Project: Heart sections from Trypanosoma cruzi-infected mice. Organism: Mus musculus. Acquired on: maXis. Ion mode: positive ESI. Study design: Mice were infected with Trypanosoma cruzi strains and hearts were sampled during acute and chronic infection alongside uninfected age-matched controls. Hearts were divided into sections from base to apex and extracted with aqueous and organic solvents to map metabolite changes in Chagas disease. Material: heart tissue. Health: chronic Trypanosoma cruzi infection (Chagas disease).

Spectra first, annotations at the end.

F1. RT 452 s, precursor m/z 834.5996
86.096,1863 "C5H12N+"
104.107,129
124.999,1283
184.073,10000
185.076,489
F2. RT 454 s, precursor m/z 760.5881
86.096,2488 "C5H12N+"
87.100,142
104.107,151
124.999,1963
184.073,10000
185.076,477
760.589,169 "precursor"
F3. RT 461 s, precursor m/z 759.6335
86.096,1808 "C5H12N+"
87.099,152
98.983,156
104.106,142
124.999,1847
184.072,10000
185.076,515
F4. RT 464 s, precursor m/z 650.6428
82.064,1288 "C5H8N+"
96.081,475 "C6H10N+"
184.072,698
252.266,1037 "C17H34N+"
253.273,403
264.268,10000 "C18H34N+"
265.273,2054
282.280,1157 "C18H36NO+"
632.633,653 "C42H82NO2+"
633.636,304
F5. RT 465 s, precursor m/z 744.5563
81.069,783 "C6H9+"
86.096,2321 "C5H12N+"
95.084,544 "C7H11+"
109.101,306
124.999,1750
184.072,10000
185.075,646
603.533,1192 "C39H71O4+"
604.532,467
605.545,316
F6. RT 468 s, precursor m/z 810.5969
86.096,1775 "C5H12N+"
104.106,123
124.999,1372
184.073,10000
185.077,469
810.593,108 "precursor"
F7. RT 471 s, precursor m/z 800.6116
86.096,1996 "C5H12N+"
91.054,285
95.084,340
104.106,411 "C5H14NO+"
119.084,265
124.999,1755
184.073,10000
185.077,543
655.564,534 "C43H75O4+"
656.571,437 "C39H79NO4P+"
F8. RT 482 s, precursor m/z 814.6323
81.069,102
86.095,1760 "C5H12N+"
87.099,107
104.106,167
124.999,1619
184.073,10000
185.076,600
810.596,116
814.631,141 "precursor"
F9. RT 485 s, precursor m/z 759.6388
86.096,2081 "C5H12N+"
87.098,152
104.108,122
124.998,1945
184.073,10000
185.076,493
F10. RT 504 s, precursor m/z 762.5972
79.052,187
81.069,340
86.095,1949 "C5H12N+"
91.053,239
95.084,316
104.105,202
124.998,1547
184.072,10000
185.074,625
627.530,238
F11. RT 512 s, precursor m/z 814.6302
86.096,2195 "C5H12N+"
104.106,157
124.999,1477
184.073,10000
185.075,629
186.075,103
814.630,149 "precursor"
F12. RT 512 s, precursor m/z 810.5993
86.096,2075 "C5H12N+"
91.052,142
98.982,100
104.106,194
124.999,1482
184.073,10000
185.076,611
810.592,132 "precursor"
F13. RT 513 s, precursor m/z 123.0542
80.047,2157 "C5H6N+"
83.060,7256
96.044,3628 "C5H6NO+"
97.049,2942
98.949,2549
107.062,3040
123.055,10000 "precursor"
F14. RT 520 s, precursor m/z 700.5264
81.069,5757 "C6H9+"
83.085,3223 "C6H11+"
86.097,1497 "C5H12N+"
95.086,5786 "C7H11+"
98.984,1410 "H4O4P+"
109.099,2532 "C8H13+"
124.995,2201
184.073,10000
279.269,2849 "C19H35O+"
337.276,8218
F15. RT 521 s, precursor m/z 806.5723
79.053,176
86.096,2125 "C5H12N+"
91.054,146
95.085,182
104.106,248
124.999,2037
146.981,233
184.073,10000
185.077,498
186.077,152
F16. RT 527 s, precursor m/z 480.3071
81.070,3862 "C6H9+"
82.073,2306
83.086,5391 "C6H11+"
95.085,5957 "C7H11+"
98.982,1587
124.999,2395
184.072,5840
337.277,6948
339.286,10000 "C21H39O3+"
340.297,3801
F17. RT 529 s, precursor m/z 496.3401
86.096,6870 "C5H12N+"
91.054,751 "C7H7+"
98.982,1001 "H4O4P+"
104.105,3015 "C5H14NO+"
105.111,354
124.998,5225
184.072,10000
185.079,818
478.327,330
496.338,1898 "precursor"
F18. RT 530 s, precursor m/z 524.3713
79.053,776 "C6H7+"
86.095,8403 "C5H12N+"
98.983,970 "H4O4P+"
104.107,5928 "C5H14NO+"
124.998,4246
184.072,10000
185.077,1230
385.273,920
506.364,649
524.369,1929 "precursor"
F19. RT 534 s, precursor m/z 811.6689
86.096,2075 "C5H12N+"
104.106,181
124.999,1731
146.981,198
184.073,10000
185.076,368

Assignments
F1 (834.5996): phosphatidylcholine; PC 40:6; C48H84NO8P; [M+H]+.
F2 (760.5881): phosphatidylcholine; PC 34:1; C42H82NO8P; [M+H]+.
F3 (759.6335): Lipid: SM 38:1;O2 (C43H87N2O6P, [M+H]+). Sum composition; the individual chains are not resolved.
F4 (650.6428): [M+H]+ of Cer 18:1;O2/24:0, C42H83NO3 (rule-based lipid annotation). Double-bond positions are not determined.
F5 (744.5563): The ion is best explained as C41H79NO8P+.
F6 (810.5969): Lipid: PC 38:4 (C46H84NO8P, [M+H]+).
F7 (800.6116): Composition C45H87NO8P+; not identified further. Likely class: Glycerophospholipids.
F8 (814.6323): [M+H]+ of PC 38:2, C46H88NO8P (rule-based lipid annotation).
F9 (759.6388): Fragments are those of a sphingomyelin. Mass fits SM 38:1;O2, C43H87N2O6P, as [M+H]+.
F10 (762.5972): phosphatidylcholine; PC 34:0; C42H84NO8P; [M+H]+.
F11 (814.6302): PC 38:2, C46H88NO8P, [M+H]+; phosphatidylcholine by its class-specific fragments.
F12 (810.5993): Fragments are those of a phosphatidylcholine. Mass fits PC 38:4, C46H84NO8P, as [M+H]+. Only the total of carbons and double bonds is known.
F13 (123.0542): Ion C6H7N2O+, likely [M+H]+ of C6H6N2O; structure open.
Candidates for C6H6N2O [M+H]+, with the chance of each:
  Nicotinamide, NC(=O)c1cccnc1: 0.25
  Isonicotinamide, NC(=O)c1ccncc1: 0.17
  2-amino-4-iminocyclohexa-2,5-dien-1-one, N=C1C=CC(=O)C(N)=C1: 0.06
  5H-imidazo[2,1-b][1,3]oxazine, C1=COc2nccn2C1: 0.05
  none of these: 0.47
F14 (700.5264): Best ion formula, uncertain: C39H75NO7P+. Likely class: Glycerophospholipids.
F15 (806.5723): Lipid PC 38:6 (C46H80NO8P, [M+H]+); chains and positions are not fixed.
F16 (480.3071): Composition C23H47NO7P+; not identified further. Likely class: Glycerophospholipids.
F17 (496.3401): Lipid: LPC 16:0 (C24H50NO7P, [M+H]+).
F18 (524.3713): Lipid: LPC 18:0 (C26H54NO7P, [M+H]+).
F19 (811.6689): Fragments are those of a sphingomyelin. Mass fits SM 42:3;O2, C47H91N2O6P, as [M+H]+.
